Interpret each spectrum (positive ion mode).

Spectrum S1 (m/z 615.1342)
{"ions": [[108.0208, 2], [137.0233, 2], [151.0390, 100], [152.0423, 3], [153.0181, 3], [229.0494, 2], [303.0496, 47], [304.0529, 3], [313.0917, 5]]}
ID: Ion formula C29H27O15+; adduct and structure open. CE 27.5.
Peak assignments: 313.0917 C14H17O8+; 303.0496 C15H11O7+; 151.0390 C8H7O3+

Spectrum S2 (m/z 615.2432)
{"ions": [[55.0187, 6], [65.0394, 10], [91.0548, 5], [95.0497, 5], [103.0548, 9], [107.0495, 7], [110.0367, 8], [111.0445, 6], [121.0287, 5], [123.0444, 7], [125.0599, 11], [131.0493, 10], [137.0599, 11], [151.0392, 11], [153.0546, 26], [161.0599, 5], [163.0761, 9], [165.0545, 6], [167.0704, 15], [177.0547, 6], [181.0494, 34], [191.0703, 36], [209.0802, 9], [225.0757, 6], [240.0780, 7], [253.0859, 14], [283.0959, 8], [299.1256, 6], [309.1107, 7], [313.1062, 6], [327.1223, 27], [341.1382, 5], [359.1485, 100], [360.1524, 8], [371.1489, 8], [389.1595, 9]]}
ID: Likely formula C32H38O12 ([M+H]+, ion C32H39O12+). CE 27.5.
Peak assignments: 389.1595 C21H25O7+; 371.1489 C21H23O6+; 359.1485 C20H23O6+; 341.1382 C20H21O5+; 327.1223 C19H19O5+; 283.0959 C17H15O4+; 253.0859 C16H13O3+; 225.0757 C11H13O5+; 209.0802 C11H13O4+; 191.0703 C11H11O3+; 181.0494 C9H9O4+; 177.0547 C10H9O3+; 167.0704 C9H11O3+; 165.0545 C9H9O3+; 163.0761 C10H11O2+; 161.0599 C10H9O2+; 153.0546 C8H9O3+; 151.0392 C8H7O3+; 137.0599 C8H9O2+; 131.0493 C9H7O+; 125.0599 C7H9O2+; 123.0444 C7H7O2+; 121.0287 C7H5O2+; 111.0445 C6H7O2+; 107.0495 C7H7O+; 103.0548 C8H7+; 95.0497 C6H7O+; 91.0548 C7H7+; 65.0394 C5H5+; 55.0187 C3H3O+
Structure candidates for C32H38O12 [M+H]+, most likely first: COc1cc(C(=O)C(CO)Oc2c(OC)cc(C3Oc4c(OC)cc(CCCO)cc4C3CO)cc2OC)cc(OC)c1O (in silico): 0.21; something else: 0.79

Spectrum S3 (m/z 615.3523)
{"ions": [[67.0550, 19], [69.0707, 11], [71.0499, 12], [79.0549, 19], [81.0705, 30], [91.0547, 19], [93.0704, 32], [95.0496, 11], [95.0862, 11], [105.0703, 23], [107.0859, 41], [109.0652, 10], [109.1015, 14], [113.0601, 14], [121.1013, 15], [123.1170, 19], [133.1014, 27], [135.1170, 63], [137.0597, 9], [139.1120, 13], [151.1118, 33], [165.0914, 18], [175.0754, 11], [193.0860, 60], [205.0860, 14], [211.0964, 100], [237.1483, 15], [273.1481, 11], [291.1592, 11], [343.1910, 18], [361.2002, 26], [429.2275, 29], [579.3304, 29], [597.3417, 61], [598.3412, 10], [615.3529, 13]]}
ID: Ion formula C35H51O9+; adduct and structure open. CE 27.5.
Peak assignments: 615.3529 precursor; 597.3417 C35H49O8+ loss of H2O; 579.3304 C35H47O7+ loss of 2 H2O; 429.2275 C25H33O6+; 361.2002 C21H29O5+; 343.1910 C21H27O4+; 291.1592 C17H23O4+; 273.1481 C17H21O3+; 237.1483 C14H21O3+; 211.0964 C11H15O4+; 205.0860 C12H13O3+; 193.0860 C11H13O3+; 175.0754 C11H11O2+; 165.0914 C10H13O2+; 151.1118 C10H15O+; 139.1120 C9H15O+; 137.0597 C8H9O2+; 135.1170 C10H15+; 133.1014 C10H13+; 123.1170 C9H15+; 121.1013 C9H13+; 113.0601 C6H9O2+; 109.1015 C8H13+; 109.0652 C7H9O+; 107.0859 C8H11+; 105.0703 C8H9+; 95.0862 C7H11+; 95.0496 C6H7O+; 93.0704 C7H9+; 91.0547 C7H7+; 81.0705 C6H9+; 79.0549 C6H7+; 71.0499 C4H7O+; 69.0707 C5H9+; 67.0550 C5H7+

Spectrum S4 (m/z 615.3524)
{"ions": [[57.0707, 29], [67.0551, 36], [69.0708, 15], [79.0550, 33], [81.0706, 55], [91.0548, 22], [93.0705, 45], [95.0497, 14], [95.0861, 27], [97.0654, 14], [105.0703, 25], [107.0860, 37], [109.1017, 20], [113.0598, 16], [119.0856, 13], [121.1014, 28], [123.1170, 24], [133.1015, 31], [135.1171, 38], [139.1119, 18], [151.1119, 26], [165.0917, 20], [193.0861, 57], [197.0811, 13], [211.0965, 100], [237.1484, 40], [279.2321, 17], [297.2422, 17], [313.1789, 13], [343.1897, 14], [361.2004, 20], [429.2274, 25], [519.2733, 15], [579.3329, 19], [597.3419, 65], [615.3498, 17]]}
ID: Ion formula C35H51O9+; adduct and structure open. CE 27.5.
Peak assignments: 615.3498 precursor; 597.3419 C35H49O8+ loss of H2O; 579.3329 C35H47O7+ loss of 2 H2O; 519.2733 C32H39O6+ loss of C3H12O3; 429.2274 C25H33O6+; 361.2004 C21H29O5+; 343.1897 C21H27O4+; 297.2422 C18H33O3+; 279.2321 C18H31O2+; 237.1484 C14H21O3+; 211.0965 C11H15O4+; 197.0811 C10H13O4+; 193.0861 C11H13O3+; 165.0917 C10H13O2+; 151.1119 C10H15O+; 139.1119 C9H15O+; 135.1171 C10H15+; 133.1015 C10H13+; 123.1170 C9H15+; 121.1014 C9H13+; 119.0856 C9H11+; 113.0598 C6H9O2+; 109.1017 C8H13+; 107.0860 C8H11+; 105.0703 C8H9+; 97.0654 C6H9O+; 95.0861 C7H11+; 95.0497 C6H7O+; 93.0705 C7H9+; 91.0548 C7H7+; 81.0706 C6H9+; 79.0550 C6H7+; 69.0708 C5H9+; 67.0551 C5H7+; 57.0707 C4H9+

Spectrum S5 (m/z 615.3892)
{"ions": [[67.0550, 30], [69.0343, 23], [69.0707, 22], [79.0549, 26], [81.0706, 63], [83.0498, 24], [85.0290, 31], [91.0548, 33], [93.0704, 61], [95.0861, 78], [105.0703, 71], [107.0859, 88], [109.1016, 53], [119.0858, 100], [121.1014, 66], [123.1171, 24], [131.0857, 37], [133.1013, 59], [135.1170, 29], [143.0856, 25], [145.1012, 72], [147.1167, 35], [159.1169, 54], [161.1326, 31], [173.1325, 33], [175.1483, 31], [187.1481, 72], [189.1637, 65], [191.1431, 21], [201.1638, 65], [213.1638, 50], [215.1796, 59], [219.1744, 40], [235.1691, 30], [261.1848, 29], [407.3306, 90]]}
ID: Ion formula C36H55O8+; adduct and structure open. CE 27.5.
Peak assignments: 407.3306 C29H43O+; 261.1848 C17H25O2+; 235.1691 C15H23O2+; 219.1744 C15H23O+; 215.1796 C16H23+; 213.1638 C16H21+; 201.1638 C15H21+; 191.1431 C13H19O+; 189.1637 C14H21+; 187.1481 C14H19+; 175.1483 C13H19+; 173.1325 C13H17+; 161.1326 C12H17+; 159.1169 C12H15+; 147.1167 C11H15+; 145.1012 C11H13+; 143.0856 C11H11+; 135.1170 C10H15+; 133.1013 C10H13+; 131.0857 C10H11+; 123.1171 C9H15+; 121.1014 C9H13+; 119.0858 C9H11+; 109.1016 C8H13+; 107.0859 C8H11+; 105.0703 C8H9+; 95.0861 C7H11+; 93.0704 C7H9+; 91.0548 C7H7+; 85.0290 C4H5O2+; 83.0498 C5H7O+; 81.0706 C6H9+; 79.0549 C6H7+; 69.0707 C5H9+; 69.0343 C4H5O+; 67.0550 C5H7+

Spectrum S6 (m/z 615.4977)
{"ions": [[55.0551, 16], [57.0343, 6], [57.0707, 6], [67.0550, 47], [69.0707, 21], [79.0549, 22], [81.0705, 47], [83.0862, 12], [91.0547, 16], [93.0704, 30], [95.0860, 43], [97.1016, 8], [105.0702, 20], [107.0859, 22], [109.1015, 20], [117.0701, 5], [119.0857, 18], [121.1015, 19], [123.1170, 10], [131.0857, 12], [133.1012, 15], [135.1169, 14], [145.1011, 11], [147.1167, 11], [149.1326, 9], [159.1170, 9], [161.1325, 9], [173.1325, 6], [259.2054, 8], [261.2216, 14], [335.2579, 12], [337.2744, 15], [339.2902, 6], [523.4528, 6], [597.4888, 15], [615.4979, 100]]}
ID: Likely formula C39H66O5 ([M+H]+, ion C39H67O5+). CE 27.5.
Peak assignments: 615.4979 precursor; 597.4888 C39H65O4+ loss of H2O; 523.4528 C36H59O2+ loss of C3H8O3; 339.2902 C21H39O3+; 337.2744 C21H37O3+; 335.2579 C21H35O3+; 261.2216 C18H29O+; 259.2054 C18H27O+; 173.1325 C13H17+; 161.1325 C12H17+; 159.1170 C12H15+; 149.1326 C11H17+; 147.1167 C11H15+; 145.1011 C11H13+; 135.1169 C10H15+; 133.1012 C10H13+; 131.0857 C10H11+; 123.1170 C9H15+; 121.1015 C9H13+; 119.0857 C9H11+; 117.0701 C9H9+; 109.1015 C8H13+; 107.0859 C8H11+; 105.0702 C8H9+; 97.1016 C7H13+; 95.0860 C7H11+; 93.0704 C7H9+; 91.0547 C7H7+; 83.0862 C6H11+; 81.0705 C6H9+; 79.0549 C6H7+; 69.0707 C5H9+; 67.0550 C5H7+; 57.0707 C4H9+; 57.0343 C3H5O+; 55.0551 C4H7+

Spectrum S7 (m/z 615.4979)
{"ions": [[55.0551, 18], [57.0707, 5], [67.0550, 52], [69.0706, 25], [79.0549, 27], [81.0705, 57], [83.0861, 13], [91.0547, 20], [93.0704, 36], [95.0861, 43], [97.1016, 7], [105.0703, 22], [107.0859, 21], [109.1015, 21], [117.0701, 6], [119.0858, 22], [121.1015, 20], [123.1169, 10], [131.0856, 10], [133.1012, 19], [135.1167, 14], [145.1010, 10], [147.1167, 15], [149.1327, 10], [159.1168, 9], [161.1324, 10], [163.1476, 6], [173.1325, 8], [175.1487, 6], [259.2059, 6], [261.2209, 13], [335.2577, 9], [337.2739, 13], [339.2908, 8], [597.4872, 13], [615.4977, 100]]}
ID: Likely formula C39H66O5 ([M+H]+, ion C39H67O5+). Class: Glycerolipids. CE 27.5.
Peak assignments: 615.4977 precursor; 597.4872 C39H65O4+ loss of H2O; 339.2908 C21H39O3+; 337.2739 C21H37O3+; 335.2577 C21H35O3+; 261.2209 C18H29O+; 259.2059 C18H27O+; 175.1487 C13H19+; 173.1325 C13H17+; 163.1476 C12H19+; 161.1324 C12H17+; 159.1168 C12H15+; 149.1327 C11H17+; 147.1167 C11H15+; 145.1010 C11H13+; 135.1167 C10H15+; 133.1012 C10H13+; 131.0856 C10H11+; 123.1169 C9H15+; 121.1015 C9H13+; 119.0858 C9H11+; 117.0701 C9H9+; 109.1015 C8H13+; 107.0859 C8H11+; 105.0703 C8H9+; 97.1016 C7H13+; 95.0861 C7H11+; 93.0704 C7H9+; 91.0547 C7H7+; 83.0861 C6H11+; 81.0705 C6H9+; 79.0549 C6H7+; 69.0706 C5H9+; 67.0550 C5H7+; 57.0707 C4H9+; 55.0551 C4H7+

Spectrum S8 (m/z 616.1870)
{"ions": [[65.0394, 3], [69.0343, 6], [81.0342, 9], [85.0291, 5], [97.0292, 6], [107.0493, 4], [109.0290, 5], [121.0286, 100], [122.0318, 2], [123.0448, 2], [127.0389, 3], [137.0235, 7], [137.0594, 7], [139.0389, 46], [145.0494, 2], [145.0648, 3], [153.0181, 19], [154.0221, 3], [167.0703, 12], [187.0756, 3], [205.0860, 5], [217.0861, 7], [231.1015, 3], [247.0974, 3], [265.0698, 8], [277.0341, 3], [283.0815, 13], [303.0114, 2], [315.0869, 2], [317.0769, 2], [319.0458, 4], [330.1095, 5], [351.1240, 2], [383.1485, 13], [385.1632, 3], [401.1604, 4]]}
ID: Likely formula C26H30O16 ([M+NH4]+, ion C26H34NO16+). CE 27.5.
Peak assignments: 383.1485 C22H23O6+; 283.0815 C13H15O7+; 217.0861 C13H13O3+; 205.0860 C12H13O3+; 167.0703 C9H11O3+; 153.0181 C7H5O4+; 139.0389 C7H7O3+; 137.0594 C8H9O2+; 137.0235 C7H5O3+; 121.0286 C7H5O2+; 109.0290 C6H5O2+; 97.0292 C5H5O2+; 85.0291 C4H5O2+; 81.0342 C5H5O+; 69.0343 C4H5O+

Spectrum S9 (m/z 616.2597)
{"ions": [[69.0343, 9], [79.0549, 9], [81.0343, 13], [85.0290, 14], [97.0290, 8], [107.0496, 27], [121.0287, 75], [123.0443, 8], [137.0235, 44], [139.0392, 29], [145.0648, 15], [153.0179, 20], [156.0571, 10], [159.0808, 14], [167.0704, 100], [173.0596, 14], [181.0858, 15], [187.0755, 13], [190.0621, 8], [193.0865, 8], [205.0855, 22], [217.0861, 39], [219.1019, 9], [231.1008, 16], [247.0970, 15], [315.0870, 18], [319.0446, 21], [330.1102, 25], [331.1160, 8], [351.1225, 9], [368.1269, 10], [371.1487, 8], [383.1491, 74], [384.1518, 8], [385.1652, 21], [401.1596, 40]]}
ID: Likely formula C28H38O14 ([M+NH4]+, ion C28H42NO14+). CE 27.5.
Peak assignments: 330.1102 C18H18O6+•; 319.0446 C15H11O8+; 315.0870 C17H15O6+; 247.0970 C14H15O4+; 219.1019 C13H15O3+; 217.0861 C13H13O3+; 205.0855 C12H13O3+; 193.0865 C11H13O3+; 187.0755 C12H11O2+; 181.0858 C10H13O3+; 173.0596 C11H9O2+; 167.0704 C9H11O3+; 159.0808 C11H11O+; 156.0571 C11H8O+•; 153.0179 C7H5O4+; 145.0648 C10H9O+; 139.0392 C7H7O3+; 137.0235 C7H5O3+; 123.0443 C7H7O2+; 121.0287 C7H5O2+; 107.0496 C7H7O+; 97.0290 C5H5O2+; 85.0290 C4H5O2+; 81.0343 C5H5O+; 79.0549 C6H7+; 69.0343 C4H5O+

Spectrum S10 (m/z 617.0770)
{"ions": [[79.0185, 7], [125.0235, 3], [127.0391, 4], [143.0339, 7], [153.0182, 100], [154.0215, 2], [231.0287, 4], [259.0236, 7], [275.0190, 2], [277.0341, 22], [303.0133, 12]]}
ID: Ion formula C27H21O17+; adduct and structure open. Class: Tannins. CE 27.5.
Peak assignments: 277.0341 C13H9O7+; 259.0236 C13H7O6+; 231.0287 C12H7O5+; 153.0182 C7H5O4+; 143.0339 C6H7O4+; 79.0185 C5H3O+

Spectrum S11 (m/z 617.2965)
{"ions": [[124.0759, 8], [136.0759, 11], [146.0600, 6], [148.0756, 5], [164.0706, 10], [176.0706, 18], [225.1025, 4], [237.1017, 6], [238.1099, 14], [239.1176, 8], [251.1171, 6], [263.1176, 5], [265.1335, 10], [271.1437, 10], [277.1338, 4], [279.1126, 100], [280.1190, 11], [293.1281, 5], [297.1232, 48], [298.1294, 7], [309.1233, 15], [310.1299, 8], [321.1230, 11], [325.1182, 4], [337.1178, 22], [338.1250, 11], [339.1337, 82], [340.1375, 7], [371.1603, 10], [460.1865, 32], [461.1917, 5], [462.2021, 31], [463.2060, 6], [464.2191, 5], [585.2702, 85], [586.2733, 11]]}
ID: Likely formula C34H40N4O7 ([M+H]+, ion C34H41N4O7+). CE 27.5.
Peak assignments: 585.2702 C33H37N4O6+ loss of CH4O; 464.2191 C26H30N3O5+; 462.2021 C26H28N3O5+; 460.1865 C26H26N3O5+; 371.1603 C20H23N2O5+; 339.1337 C19H19N2O4+; 338.1250 C16H20NO7+; 337.1178 C19H17N2O4+; 325.1182 C18H17N2O4+; 321.1230 C19H17N2O3+; 310.1299 C15H20NO6+; 309.1233 C18H17N2O3+; 297.1232 C17H17N2O3+; 293.1281 C18H17N2O2+; 280.1190 C14H18NO5+; 279.1126 C17H15N2O2+; 277.1338 C18H17N2O+; 271.1437 C16H19N2O2+; 265.1335 C17H17N2O+; 263.1176 C17H15N2O+; 239.1176 C15H15N2O+; 238.1099 C15H14N2O+•; 237.1017 C15H13N2O+; 225.1025 C14H13N2O+; 176.0706 C10H10NO2+; 164.0706 C9H10NO2+; 148.0756 C9H10NO+; 146.0600 C9H8NO+; 136.0759 C8H10NO+; 124.0759 C7H10NO+
Structure candidates for C34H40N4O7 [M+H]+, most likely first: C=CC1=C(C)C(Cc2[nH]c(C3c4[nH]c(CC5NC(=O)C(C)=C5CC)c(C)c4C(=O)C3C(=O)OC)c(CCC(=O)O)c2C)NC1=O (in silico): 0.18; something else: 0.82

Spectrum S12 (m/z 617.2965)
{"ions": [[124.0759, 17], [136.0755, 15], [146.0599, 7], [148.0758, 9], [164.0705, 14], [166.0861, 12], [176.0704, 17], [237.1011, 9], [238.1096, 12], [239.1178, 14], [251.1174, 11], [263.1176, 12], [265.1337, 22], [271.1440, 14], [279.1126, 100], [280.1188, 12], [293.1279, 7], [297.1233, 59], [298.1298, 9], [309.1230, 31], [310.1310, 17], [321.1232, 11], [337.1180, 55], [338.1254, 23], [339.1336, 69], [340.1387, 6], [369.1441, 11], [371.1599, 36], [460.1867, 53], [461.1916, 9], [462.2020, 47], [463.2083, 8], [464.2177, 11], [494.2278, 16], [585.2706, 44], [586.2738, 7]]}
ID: Likely formula C34H40N4O7 ([M+H]+, ion C34H41N4O7+). Class: Tetrapyrroles and derivatives. CE 27.5.
Peak assignments: 585.2706 C33H37N4O6+ loss of CH4O; 494.2278 C27H32N3O6+; 464.2177 C26H30N3O5+; 462.2020 C26H28N3O5+; 460.1867 C26H26N3O5+; 371.1599 C20H23N2O5+; 369.1441 C20H21N2O5+; 339.1336 C19H19N2O4+; 338.1254 C19H18N2O4+•; 337.1180 C19H17N2O4+; 321.1232 C19H17N2O3+; 310.1310 C18H18N2O3+•; 309.1230 C18H17N2O3+; 298.1298 C14H20NO6+; 297.1233 C17H17N2O3+; 293.1279 C18H17N2O2+; 279.1126 C17H15N2O2+; 271.1440 C16H19N2O2+; 265.1337 C17H17N2O+; 263.1176 C17H15N2O+; 251.1174 C16H15N2O+; 239.1178 C15H15N2O+; 238.1096 C15H14N2O+•; 176.0704 C10H10NO2+; 166.0861 C9H12NO2+; 164.0705 C9H10NO2+; 148.0758 C9H10NO+; 146.0599 C9H8NO+; 136.0755 C8H10NO+; 124.0759 C7H10NO+
Structure candidates for C34H40N4O7 [M+H]+, most likely first: C=CC1=C(C)C(Cc2[nH]c(C3c4[nH]c(CC5NC(=O)C(C)=C5CC)c(C)c4C(=O)C3C(=O)OC)c(CCC(=O)O)c2C)NC1=O (in silico): 0.18; something else: 0.82

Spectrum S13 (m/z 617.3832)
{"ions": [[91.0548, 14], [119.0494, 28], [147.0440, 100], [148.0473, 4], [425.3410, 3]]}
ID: Ion formula C39H53O6+; adduct and structure open. CE 27.5.
Peak assignments: 147.0440 C9H7O2+; 119.0494 C8H7O+; 91.0548 C7H7+

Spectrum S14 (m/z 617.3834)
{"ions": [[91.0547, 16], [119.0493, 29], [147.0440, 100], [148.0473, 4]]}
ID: Ion formula C39H53O6+; adduct and structure open. CE 27.5.
Peak assignments: 147.0440 C9H7O2+; 119.0493 C8H7O+; 91.0547 C7H7+

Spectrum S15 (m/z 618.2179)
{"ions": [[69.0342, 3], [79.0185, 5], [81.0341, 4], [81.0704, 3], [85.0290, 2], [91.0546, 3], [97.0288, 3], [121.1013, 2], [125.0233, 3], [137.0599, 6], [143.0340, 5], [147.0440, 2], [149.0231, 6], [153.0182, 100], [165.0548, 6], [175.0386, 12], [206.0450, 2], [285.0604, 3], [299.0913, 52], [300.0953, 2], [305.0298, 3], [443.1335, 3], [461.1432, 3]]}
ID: Ion formula C30H36NO13+; adduct and structure open. CE 27.5.
Peak assignments: 299.0913 C17H15O5+; 175.0386 C10H7O3+; 165.0548 C9H9O3+; 153.0182 C7H5O4+; 149.0231 C8H5O3+; 143.0340 C6H7O4+; 137.0599 C8H9O2+; 79.0185 C5H3O+

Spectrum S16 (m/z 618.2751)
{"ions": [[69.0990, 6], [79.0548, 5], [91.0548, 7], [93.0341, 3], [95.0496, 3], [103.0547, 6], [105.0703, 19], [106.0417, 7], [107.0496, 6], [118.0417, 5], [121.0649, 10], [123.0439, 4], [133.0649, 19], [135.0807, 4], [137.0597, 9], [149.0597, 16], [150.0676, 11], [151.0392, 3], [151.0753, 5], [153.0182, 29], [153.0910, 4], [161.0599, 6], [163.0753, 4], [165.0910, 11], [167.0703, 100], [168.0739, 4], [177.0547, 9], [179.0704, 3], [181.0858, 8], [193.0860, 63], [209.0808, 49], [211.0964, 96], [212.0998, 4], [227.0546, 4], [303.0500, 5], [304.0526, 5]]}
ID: Likely formula C28H40O14 ([M+NH4]+, ion C28H44NO14+). CE 27.5.
Peak assignments: 303.0500 C15H11O7+; 227.0546 C10H11O6+; 211.0964 C11H15O4+; 209.0808 C11H13O4+; 193.0860 C11H13O3+; 181.0858 C10H13O3+; 177.0547 C10H9O3+; 167.0703 C9H11O3+; 165.0910 C10H13O2+; 161.0599 C10H9O2+; 153.0182 C7H5O4+; 151.0753 C9H11O2+; 150.0676 C9H10O2+•; 149.0597 C9H9O2+; 137.0597 C8H9O2+; 133.0649 C9H9O+; 123.0439 C7H7O2+; 121.0649 C8H9O+; 107.0496 C7H7O+; 105.0703 C8H9+; 103.0547 C8H7+; 91.0548 C7H7+; 79.0548 C6H7+

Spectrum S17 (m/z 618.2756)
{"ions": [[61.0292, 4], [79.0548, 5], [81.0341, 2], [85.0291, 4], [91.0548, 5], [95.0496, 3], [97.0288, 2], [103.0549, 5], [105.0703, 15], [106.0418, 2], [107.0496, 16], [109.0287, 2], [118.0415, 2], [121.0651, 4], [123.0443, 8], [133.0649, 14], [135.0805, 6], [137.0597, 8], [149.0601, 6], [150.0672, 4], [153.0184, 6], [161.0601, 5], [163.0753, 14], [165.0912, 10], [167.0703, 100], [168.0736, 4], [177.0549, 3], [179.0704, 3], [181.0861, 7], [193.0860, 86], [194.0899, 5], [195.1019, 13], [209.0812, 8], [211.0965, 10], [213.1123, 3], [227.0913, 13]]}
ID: Likely formula C28H40O14 ([M+NH4]+, ion C28H44NO14+). CE 27.5.
Peak assignments: 227.0913 C11H15O5+; 211.0965 C11H15O4+; 209.0812 C11H13O4+; 195.1019 C11H15O3+; 193.0860 C11H13O3+; 181.0861 C10H13O3+; 167.0703 C9H11O3+; 165.0912 C10H13O2+; 163.0753 C10H11O2+; 161.0601 C10H9O2+; 153.0184 C7H5O4+; 149.0601 C9H9O2+; 137.0597 C8H9O2+; 135.0805 C9H11O+; 133.0649 C9H9O+; 123.0443 C7H7O2+; 107.0496 C7H7O+; 105.0703 C8H9+; 103.0549 C8H7+; 91.0548 C7H7+; 85.0291 C4H5O2+; 79.0548 C6H7+; 61.0292 C2H5O2+

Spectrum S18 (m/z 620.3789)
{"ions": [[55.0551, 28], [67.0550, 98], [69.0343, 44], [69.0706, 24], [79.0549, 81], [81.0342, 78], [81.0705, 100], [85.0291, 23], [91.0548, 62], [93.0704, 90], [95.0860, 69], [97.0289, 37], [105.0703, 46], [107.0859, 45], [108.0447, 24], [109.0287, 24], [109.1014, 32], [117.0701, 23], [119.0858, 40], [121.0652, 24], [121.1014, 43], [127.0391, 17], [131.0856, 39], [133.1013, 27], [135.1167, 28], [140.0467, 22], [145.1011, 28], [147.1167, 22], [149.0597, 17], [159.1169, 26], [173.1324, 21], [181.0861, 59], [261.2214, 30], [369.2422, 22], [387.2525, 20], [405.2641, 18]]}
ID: Ion formula C34H54NO9+; adduct and structure open. CE 27.5.
Peak assignments: 405.2641 C24H37O5+; 387.2525 C24H35O4+; 369.2422 C24H33O3+; 261.2214 C18H29O+; 181.0861 C10H13O3+; 173.1324 C13H17+; 159.1169 C12H15+; 149.0597 C9H9O2+; 147.1167 C11H15+; 145.1011 C11H13+; 140.0467 C7H8O3+•; 135.1167 C10H15+; 133.1013 C10H13+; 131.0856 C10H11+; 127.0391 C6H7O3+; 121.1014 C9H13+; 121.0652 C8H9O+; 119.0858 C9H11+; 117.0701 C9H9+; 109.1014 C8H13+; 109.0287 C6H5O2+; 107.0859 C8H11+; 105.0703 C8H9+; 97.0289 C5H5O2+; 95.0860 C7H11+; 93.0704 C7H9+; 91.0548 C7H7+; 85.0291 C4H5O2+; 81.0705 C6H9+; 81.0342 C5H5O+; 79.0549 C6H7+; 69.0706 C5H9+; 69.0343 C4H5O+; 67.0550 C5H7+; 55.0551 C4H7+

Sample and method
Species named by the depositors: Callistemon rigidus
Acquired on: Q Exactive
Data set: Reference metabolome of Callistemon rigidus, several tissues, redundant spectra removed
